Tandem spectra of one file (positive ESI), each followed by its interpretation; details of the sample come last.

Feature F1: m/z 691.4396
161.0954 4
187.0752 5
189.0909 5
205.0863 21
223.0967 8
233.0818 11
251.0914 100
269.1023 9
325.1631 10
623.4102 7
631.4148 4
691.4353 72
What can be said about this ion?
Unknown. RT = 12.2 min

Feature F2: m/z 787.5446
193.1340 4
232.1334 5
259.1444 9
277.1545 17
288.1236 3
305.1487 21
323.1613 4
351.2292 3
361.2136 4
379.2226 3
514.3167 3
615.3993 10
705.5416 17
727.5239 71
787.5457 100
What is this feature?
No annotation. RT = 12.4 min

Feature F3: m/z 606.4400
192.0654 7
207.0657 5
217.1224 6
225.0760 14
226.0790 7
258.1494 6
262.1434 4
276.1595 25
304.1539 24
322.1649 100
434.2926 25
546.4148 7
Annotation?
No annotation. RT = 12.4 min

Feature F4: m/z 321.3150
79.0546 4 C6H7+
81.0701 27 C6H9+
83.0857 33 C6H11+
85.1015 6 C6H13+
93.0699 7 C7H9+
95.0857 33 C7H11+
97.0650 3 C6H9O+
97.1013 36 C7H13+
107.0857 6 C8H11+
109.1014 24 C8H13+
111.1171 17 C8H15+
121.1013 13 C9H13+
123.1170 14 C9H15+
125.1325 6 C9H17+
135.1171 16 C10H15+
137.1326 6 C10H17+
149.1327 7 C11H17+
151.1482 2 C11H19+
163.1484 5 C12H19+
184.8889 9
303.3044 24 C22H39+ (loss of H2O)
321.3154 100 C22H41O+ precursor
Which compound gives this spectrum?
The ion is C22H41O+. (p = 1.00). RT = 12.4 min

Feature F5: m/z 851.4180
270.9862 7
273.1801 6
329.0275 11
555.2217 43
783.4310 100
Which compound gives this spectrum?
No annotation. RT = 12.5 min

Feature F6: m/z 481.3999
121.1013 7 C9H13+
134.0965 8 C9H12N+
148.1122 11 C10H14N+
149.0959 9 C10H13O+
166.1228 18 C10H16NO+
167.1064 14 C10H15O2+
176.1071 22 C11H14NO+
194.1177 65 C11H16NO2+
212.1283 14 C11H18NO3+
222.1129 98 C12H16NO3+
240.1231 100 C12H18NO4+
447.3465 5
Annotation?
Ion C28H53N2O4+, likely [M+NH4]+ of C28H49NO4; structure open. (p = 0.78). RT = 11.9 min

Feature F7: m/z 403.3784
85.1015 13 C6H13+
89.0598 100
107.0702 6 C4H11O3+
133.0861 16
151.0967 29 C6H15O4+
Which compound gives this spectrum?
The ion is C24H51O4+. (p = 1.00). RT = 12.7 min

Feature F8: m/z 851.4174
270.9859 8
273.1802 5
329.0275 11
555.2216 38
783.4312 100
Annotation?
Unknown. RT = 12.6 min

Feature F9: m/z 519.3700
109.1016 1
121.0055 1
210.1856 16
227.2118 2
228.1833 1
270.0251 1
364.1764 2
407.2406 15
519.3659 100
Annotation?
Not annotated. RT = 12.7 min

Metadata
Source: Pseudo-nitzschia subpacifica
Acquired on: Q-Exactive
Sample metadata: material: culture dissolved organic matter; extract: filtered (DOM)
Data set: Pseudonitzschia Metabolomes
MassIVE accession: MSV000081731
